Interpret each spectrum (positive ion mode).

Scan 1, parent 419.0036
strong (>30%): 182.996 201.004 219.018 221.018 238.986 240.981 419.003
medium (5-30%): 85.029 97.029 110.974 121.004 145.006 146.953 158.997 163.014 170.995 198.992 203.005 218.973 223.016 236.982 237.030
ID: [M+Na]+ of C12H19Cl3O8. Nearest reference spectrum Sucralose, OCC1OC(OC2(CCl)OC(CCl)C(O)C2O)C(O)C(O)C1Cl; the fit is partial, so an isomer is as likely. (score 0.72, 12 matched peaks). Retention time: 178 s.
Annotated peaks: 419.003 C12H19Cl3NaO8+ precursor; 221.018 C6H11ClNaO5+; 97.029 C5H5O2+; 85.029 C4H5O2+

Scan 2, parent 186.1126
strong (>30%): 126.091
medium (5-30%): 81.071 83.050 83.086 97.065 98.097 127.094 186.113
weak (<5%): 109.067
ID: Ion C9H16NO3+, likely [M+H]+ of C9H15NO3; structure open. Retention time: 202 s.
Annotated peaks: 186.113 C9H16NO3+ precursor; 126.091 C7H12NO+ (loss of C2H4O2); 109.067 C7H9O+ (loss of C2H7NO2); 98.097 C6H12N+ (loss of C3H4O3); 97.065 C6H9O+ (loss of C3H7NO2); 83.086 C6H11+; 83.050 C5H7O+; 81.071 C6H9+

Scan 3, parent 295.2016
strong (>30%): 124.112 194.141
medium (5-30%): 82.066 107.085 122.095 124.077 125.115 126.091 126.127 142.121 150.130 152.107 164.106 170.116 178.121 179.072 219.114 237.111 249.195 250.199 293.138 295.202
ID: Ion formula probably C16H27N2O3+. Retention time: 203 s.
Annotated peaks: 295.202 C16H27N2O3+ precursor; 249.195 C15H25N2O+ (loss of CH2O2); 179.072 C10H11O3+; 178.121 C11H16NO+; 170.116 C9H16NO2+; 164.106 C10H14NO+; 152.107 C9H14NO+; 150.130 C10H16N+; 142.121 C8H16NO+; 126.127 C8H16N+; 126.091 C7H12NO+; 124.112 C8H14N+; 124.077 C7H10NO+; 122.095 C8H12N+; 107.085 C8H11+; 82.066 C5H8N+

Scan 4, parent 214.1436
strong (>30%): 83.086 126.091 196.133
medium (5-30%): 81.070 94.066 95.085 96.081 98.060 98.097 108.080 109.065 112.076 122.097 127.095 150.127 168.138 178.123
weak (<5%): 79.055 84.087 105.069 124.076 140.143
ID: Ion formula C11H20NO3+; adduct and structure open. Retention time: 212 s.
Annotated peaks: 196.133 C11H18NO2+ (loss of H2O); 178.123 C11H16NO+ (loss of 2 H2O); 168.138 C10H18NO+ (loss of CH2O2); 150.127 C10H16N+ (loss of CH2O2 + H2O); 140.143 C9H18N+ (loss of C2H2O3); 126.091 C7H12NO+ (loss of C4H8O2); 124.076 C7H10NO+ (loss of C4H10O2); 122.097 C8H12N+ (loss of C3H8O3); 112.076 C6H10NO+; 109.065 C7H9O+; 108.080 C7H10N+; 105.069 C8H9+; 98.097 C6H12N+; 98.060 C5H8NO+; 96.081 C6H10N+; 95.085 C7H11+; 94.066 C6H8N+; 83.086 C6H11+; 81.070 C6H9+; 79.055 C6H7+

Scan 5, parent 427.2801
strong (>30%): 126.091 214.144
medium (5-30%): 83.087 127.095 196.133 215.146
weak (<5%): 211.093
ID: Ion formula C22H39N2O6+; adduct and structure open. Retention time: 213 s.
Annotated peaks: 214.144 C11H20NO3+; 211.093 C6H15N2O6+; 196.133 C11H18NO2+; 126.091 C7H12NO+; 83.087 C6H11+

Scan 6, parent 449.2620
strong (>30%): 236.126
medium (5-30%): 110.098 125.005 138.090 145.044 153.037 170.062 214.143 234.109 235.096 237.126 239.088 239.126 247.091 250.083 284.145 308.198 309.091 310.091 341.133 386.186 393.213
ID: Ion formula C22H38N2NaO6+; adduct and structure open. Another ion of the same compound would help confirm this. Retention time: 214 s.
Annotated peaks: 284.145 C12H23NNaO5+; 234.109 C11H17NNaO3+; 170.062 C11H8NO+; 110.098 C7H12N+

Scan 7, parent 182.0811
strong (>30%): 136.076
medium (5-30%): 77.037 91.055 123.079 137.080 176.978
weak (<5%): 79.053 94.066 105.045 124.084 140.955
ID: Ion C9H12NO3+, likely [M+H]+ of C9H11NO3; structure open. Retention time: 220 s.
Annotated peaks: 136.076 C8H10NO+ (loss of CH2O2); 94.066 C6H8N+ (loss of C3H4O3); 91.055 C7H7+ (loss of C2H5NO3); 79.053 C6H7+; 77.037 C6H5+

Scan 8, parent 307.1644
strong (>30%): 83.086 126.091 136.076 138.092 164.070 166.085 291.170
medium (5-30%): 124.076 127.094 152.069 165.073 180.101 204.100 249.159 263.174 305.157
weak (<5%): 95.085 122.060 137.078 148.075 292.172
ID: Ion formula C16H23N2O4+; adduct and structure open. Retention time: 236 s.
Annotated peaks: 263.174 C15H23N2O2+ (loss of CO2); 249.159 C14H21N2O2+ (loss of C2H2O2); 180.101 C10H14NO2+; 166.085 C9H12NO2+; 164.070 C9H10NO2+; 148.075 C9H10NO+; 138.092 C8H12NO+; 136.076 C8H10NO+; 126.091 C7H12NO+; 124.076 C7H10NO+; 122.060 C7H8NO+; 95.085 C7H11+; 83.086 C6H11+

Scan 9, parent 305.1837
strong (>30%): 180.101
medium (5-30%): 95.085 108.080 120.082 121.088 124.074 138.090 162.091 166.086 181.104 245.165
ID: Ion formula C17H25N2O3+; adduct and structure open. Retention time: 252 s.
Annotated peaks: 245.165 C15H21N2O+ (loss of C2H4O2); 180.101 C10H14NO2+; 166.086 C9H12NO2+; 162.091 C10H12NO+; 138.090 C8H12NO+; 124.074 C7H10NO+; 120.082 C8H10N+; 108.080 C7H10N+; 95.085 C7H11+

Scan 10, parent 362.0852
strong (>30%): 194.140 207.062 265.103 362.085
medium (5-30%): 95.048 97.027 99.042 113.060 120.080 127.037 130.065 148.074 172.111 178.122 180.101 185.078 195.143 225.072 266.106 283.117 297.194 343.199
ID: [M+Na]+ of C12H21NO8S: topiramate, CC1(C)OC2COC3(COS(N)(=O)=O)OC(C)(C)OC3C2O1, or an isomer much like it. Retention time: 260 s.
Annotated peaks: 362.085 C12H21NNaO8S+ precursor; 283.117 C12H20NaO6+ (loss of HNO2S); 265.103 C12H18NaO5+ (loss of H3NO3S); 225.072 C9H14NaO5+; 207.062 C9H12NaO4+; 194.140 C8H20NO4+; 185.078 C7H14NaO4+; 148.074 C7H11NNaO+; 127.037 C4H8NaO3+; 113.060 C6H9O2+; 99.042 C3H8NaO2+

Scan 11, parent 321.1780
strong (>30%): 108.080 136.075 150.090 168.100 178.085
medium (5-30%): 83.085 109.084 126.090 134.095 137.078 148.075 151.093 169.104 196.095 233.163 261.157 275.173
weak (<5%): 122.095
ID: Ion C17H25N2O4+, likely [M+H]+ of C17H24N2O4; structure open. Retention time: 265 s.
Annotated peaks: 148.075 C9H10NO+; 136.075 C8H10NO+; 134.095 C9H12N+; 126.090 C7H12NO+; 122.095 C8H12N+; 108.080 C7H10N+; 83.085 C6H11+

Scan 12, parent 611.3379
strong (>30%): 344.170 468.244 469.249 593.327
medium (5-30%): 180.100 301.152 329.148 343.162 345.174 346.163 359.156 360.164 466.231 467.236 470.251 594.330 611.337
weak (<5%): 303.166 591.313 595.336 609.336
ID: Ion C33H47N4O7+, likely [M+H]+ of C33H46N4O7; structure open. Retention time: 270 s.
Annotated peaks: 468.244 C27H34NO6+; 466.231 C26H32N3O5+; 359.156 C14H23N4O7+; 344.170 C16H26NO7+; 343.162 C14H23N4O6+; 303.166 C12H23N4O5+
Ranked candidates for C33H46N4O7 [M+H]+: CCC1C(C=C2NC(Cc3[nH]c(CC4NC(=O)C(C(C)O)=C4C)c(C)c3CCC(=O)O)=C(CCC(=O)O)C2C)NC(=O)C1C, p=0.06; CC=C1C(O)NC(Cc2[nH]c(C=c3[nH]c(=C(O)C4NC(=O)C(C)C4CC)c(C)c3CCC(=O)O)c(CCC(=O)O)c2C)C1C, p=0.06; none of these, p=0.88

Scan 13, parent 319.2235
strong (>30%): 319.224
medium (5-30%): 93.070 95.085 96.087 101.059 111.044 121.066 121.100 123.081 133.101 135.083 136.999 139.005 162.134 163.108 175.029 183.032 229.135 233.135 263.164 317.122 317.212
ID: Ion formula C18H32NaO3+; adduct and structure open. Another ion of the same compound would help confirm this. Retention time: 412 s.
Annotated peaks: 319.224 C18H32NaO3+ precursor; 263.164 C14H24NaO3+ (loss of C4H8); 163.108 C9H16NaO+; 135.083 C9H11O+; 121.066 C8H9O+; 101.059 C5H9O2+

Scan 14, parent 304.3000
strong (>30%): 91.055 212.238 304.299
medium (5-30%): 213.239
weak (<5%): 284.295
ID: [M]+ of C21H38N: Benzododecinium, CCCCCCCCCCCC[N+](C)(C)Cc1ccccc1, or an isomer much like it. Likely class: Benzene and substituted derivatives. Retention time: 416 s.
Annotated peaks: 304.299 C21H38N+ precursor; 212.238 C14H30N+ (loss of C7H8); 91.055 C7H7+
Ranked candidates for C21H38N [M]+: Benzododecinium, CCCCCCCCCCCC[N+](C)(C)Cc1ccccc1, p=0.95; none of these, p=0.05

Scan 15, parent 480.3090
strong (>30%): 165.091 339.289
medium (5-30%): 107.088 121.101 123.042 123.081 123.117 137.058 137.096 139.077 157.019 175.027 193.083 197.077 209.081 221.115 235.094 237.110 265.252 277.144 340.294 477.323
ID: Fragments are those of a lysophosphatidylethanolamine. Mass fits LPE 18:1, C23H46NO7P, as [M+H]+. The chain is known only by its carbons and double bonds. Retention time: 419 s.
Annotated peaks: 339.289 C21H39O3+; 265.252 C18H33O+; 221.115 C13H17O3+; 165.091 C10H13O2+; 139.077 C8H11O2+; 137.096 C9H13O+; 123.117 C9H15+; 121.101 C9H13+

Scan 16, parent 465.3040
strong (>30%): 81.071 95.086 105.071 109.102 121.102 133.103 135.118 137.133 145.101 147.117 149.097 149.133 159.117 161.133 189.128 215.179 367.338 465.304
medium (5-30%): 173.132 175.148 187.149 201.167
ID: Ion formula C27H45O4S+; adduct and structure open. Likely class: Steroids and steroid derivatives. Retention time: 426 s.
Annotated peaks: 465.304 C27H45O4S+ precursor; 367.338 C27H43+ (loss of H2O4S); 215.179 C16H23+; 189.128 C13H17O+; 187.149 C14H19+; 175.148 C13H19+; 173.132 C13H17+; 161.133 C12H17+; 159.117 C12H15+; 149.133 C11H17+; 149.097 C10H13O+; 147.117 C11H15+; 145.101 C11H13+; 137.133 C10H17+; 135.118 C10H15+; 133.103 C10H13+; 121.102 C9H13+; 109.102 C8H13+; 105.071 C8H9+; 95.086 C7H11+; 81.071 C6H9+

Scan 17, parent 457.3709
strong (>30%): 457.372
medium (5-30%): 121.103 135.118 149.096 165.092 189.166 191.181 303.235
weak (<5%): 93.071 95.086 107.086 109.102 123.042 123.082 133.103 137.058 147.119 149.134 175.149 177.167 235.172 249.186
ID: Ion C30H49O3+, likely [M+H]+ of C30H48O3; structure open. Likely class: Prenol lipids. Retention time: 452 s.
Annotated peaks: 457.372 C30H49O3+ precursor; 303.235 C20H31O2+; 249.186 C16H25O2+; 235.172 C15H23O2+; 191.181 C14H23+; 189.166 C14H21+; 175.149 C13H19+; 165.092 C10H13O2+; 149.134 C11H17+; 149.096 C10H13O+; 147.119 C11H15+; 135.118 C10H15+; 133.103 C10H13+; 121.103 C9H13+; 109.102 C8H13+; 107.086 C8H11+; 95.086 C7H11+; 93.071 C7H9+

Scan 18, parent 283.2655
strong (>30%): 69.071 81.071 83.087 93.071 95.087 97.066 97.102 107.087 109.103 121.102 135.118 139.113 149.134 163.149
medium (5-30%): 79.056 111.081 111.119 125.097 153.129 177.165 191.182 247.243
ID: Level 3: C18H34O2 | [M+H]+ | FA 18:1 or isomer. Retention time: 453 s.
Annotated peaks: 247.243 C18H31+ (loss of 2 H2O); 149.134 C11H17+; 139.113 C9H15O+; 135.118 C10H15+; 125.097 C8H13O+; 121.102 C9H13+; 111.119 C8H15+; 111.081 C7H11O+; 109.103 C8H13+; 107.087 C8H11+; 97.102 C7H13+; 97.066 C6H9O+; 95.087 C7H11+; 93.071 C7H9+; 83.087 C6H11+; 81.071 C6H9+; 79.056 C6H7+; 69.071 C5H9+

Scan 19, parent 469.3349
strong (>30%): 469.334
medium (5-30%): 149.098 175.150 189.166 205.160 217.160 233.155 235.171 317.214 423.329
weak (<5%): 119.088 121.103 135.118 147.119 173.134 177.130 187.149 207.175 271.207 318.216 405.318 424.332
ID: Ion formula C30H45O4+; adduct and structure open. Retention time: 454 s.
Annotated peaks: 469.334 C30H45O4+ precursor; 423.329 C29H43O2+ (loss of CH2O2); 405.318 C29H41O+ (loss of CH2O2 + H2O); 317.214 C20H29O3+; 271.207 C19H27O+; 235.171 C15H23O2+; 233.155 C15H21O2+; 217.160 C15H21O+; 207.175 C14H23O+; 205.160 C14H21O+; 189.166 C14H21+; 187.149 C14H19+; 177.130 C12H17O+; 175.150 C13H19+; 173.134 C13H17+; 149.098 C10H13O+; 147.119 C11H15+; 135.118 C10H15+; 121.103 C9H13+; 119.088 C9H11+

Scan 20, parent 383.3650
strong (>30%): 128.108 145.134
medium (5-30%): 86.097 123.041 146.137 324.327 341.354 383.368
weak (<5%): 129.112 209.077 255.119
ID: Ion C23H47N2O2+, likely [M+H]+ of C23H46N2O2; structure open. Retention time: 484 s.
Annotated peaks: 383.368 C23H47N2O2+ precursor; 341.354 C21H45N2O+ (loss of C2H2O); 324.327 C21H42NO+ (loss of C2H5NO); 145.134 C7H17N2O+; 128.108 C7H14NO+; 86.097 C5H12N+
Ranked candidates for C23H46N2O2 [M+H]+: CCCCCCCCCCCCCCCC(=O)NCCCCCNC(C)=O (in silico), p=0.19; none of these, p=0.81

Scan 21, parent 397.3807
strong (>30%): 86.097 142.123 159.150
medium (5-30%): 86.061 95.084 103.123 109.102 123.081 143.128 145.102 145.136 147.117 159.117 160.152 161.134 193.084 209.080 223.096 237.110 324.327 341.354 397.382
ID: Ion C24H49N2O2+, likely [M+H]+ of C24H48N2O2; structure open. Retention time: 499 s.
Annotated peaks: 397.382 C24H49N2O2+ precursor; 341.354 C21H45N2O+ (loss of C3H4O); 324.327 C21H42NO+ (loss of C3H7NO); 161.134 C12H17+; 159.150 C8H19N2O+; 159.117 C12H15+; 147.117 C11H15+; 145.136 C7H17N2O+; 145.102 C11H13+; 142.123 C8H16NO+; 109.102 C8H13+; 103.123 C5H15N2+; 95.084 C7H11+; 86.097 C5H12N+; 86.061 C4H8NO+
Ranked candidates for C24H48N2O2 [M+H]+: CCCCCCCCCCCCCCCC(=O)NCCCCCNC(=O)CC (in silico), p=0.13; none of these, p=0.87

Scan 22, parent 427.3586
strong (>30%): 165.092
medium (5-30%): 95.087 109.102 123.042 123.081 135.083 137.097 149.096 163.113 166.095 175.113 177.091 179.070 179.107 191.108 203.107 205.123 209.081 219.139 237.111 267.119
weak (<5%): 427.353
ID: Ion formula C29H47O2+; adduct and structure open. Likely class: Prenol lipids. Retention time: 520 s.
Annotated peaks: 219.139 C14H19O2+; 205.123 C13H17O2+; 203.107 C13H15O2+; 191.108 C12H15O2+; 179.107 C11H15O2+; 177.091 C11H13O2+; 175.113 C12H15O+; 165.092 C10H13O2+; 163.113 C11H15O+; 149.096 C10H13O+; 137.097 C9H13O+; 135.083 C9H11O+; 109.102 C8H13+; 95.087 C7H11+
Ranked candidates for C29H46O2 [M+H]+: CC(C)=CCCC(C)=CCCC(C)CCCC1(C)CCc2c(C)c(O)c(C)c(C)c2O1, p=0.41; none of these, p=0.59

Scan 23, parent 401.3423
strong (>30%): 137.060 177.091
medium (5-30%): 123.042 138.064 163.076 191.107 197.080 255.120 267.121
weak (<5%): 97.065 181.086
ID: Ion formula C27H45O2+; adduct and structure open. Retention time: 527 s.
Annotated peaks: 191.107 C12H15O2+; 177.091 C11H13O2+; 163.076 C10H11O2+; 137.060 C8H9O2+; 97.065 C6H9O+
Ranked candidates for C27H44O2 [M+H]+: CC(=CCCC1(C)CCc2cc(O)cc(C)c2O1)CCCC(C)CCCC(C)C, p=0.30; none of these, p=0.70

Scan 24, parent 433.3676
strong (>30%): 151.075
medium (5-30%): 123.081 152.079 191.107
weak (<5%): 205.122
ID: Ion C28H49O3+, likely [M+H]+ of C28H48O3; structure open. Likely class: Prenol lipids. Retention time: 548 s.
Annotated peaks: 205.122 C13H17O2+; 191.107 C12H15O2+; 151.075 C9H11O2+
Ranked candidates for C28H48O3 [M+H]+: 13'-Hydroxy-gamma-tocopherol, Cc1c(O)cc2c(c1C)OC(C)(CCCC(C)CCCC(C)CCCC(C)CO)CC2, p=0.30; Cc1cc(O)c(C)c2c1OC(C)(CCCC(C)CCCC(C)CCCC(C)CO)CC2 (in silico), p=0.04; none of these, p=0.66

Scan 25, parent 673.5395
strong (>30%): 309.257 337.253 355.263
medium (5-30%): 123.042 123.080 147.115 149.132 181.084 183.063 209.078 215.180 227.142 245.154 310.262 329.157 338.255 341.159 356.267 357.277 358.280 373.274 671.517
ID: Ion C42H73O6+, likely [M+H]+ of C42H72O6; structure open. Likely class: Steroids and steroid derivatives. Retention time: 597 s.
Annotated peaks: 373.274 C24H37O3+; 357.277 C24H37O2+; 355.263 C24H35O2+; 337.253 C24H33O+; 309.257 C23H33+; 245.154 C16H21O2+; 227.142 C16H19O+; 215.180 C16H23+; 181.084 C10H13O3+; 149.132 C11H17+; 147.115 C11H15+
Ranked candidates for C42H72O6 [M+H]+: CCCCCCC(O)CCCCCCCCCCC(=O)OC1CCC2(C)C(CCC3C2CC(=O)C2(C)C(C(C)CCC(=O)O)CCC32)C1 (in silico), p=0.09; CCCCCCCCC=CCCCCCCCC(=O)OC1CCC2(C)C(C1)CC(O)C1C2CC(O)C2(C)C(C(C)CCC(=O)O)CCC12, p=0.07; none of these, p=0.84

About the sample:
Organism or sample type: Homo sapiens
MS platform: maXis
Run details: extract: 90% ethanol, resuspended in 50% methanol; method: C18 RP-UHPLC, positive ESI, Bruker maXis Impact HD; material: feces (swab extract)
Dataset: feeding study
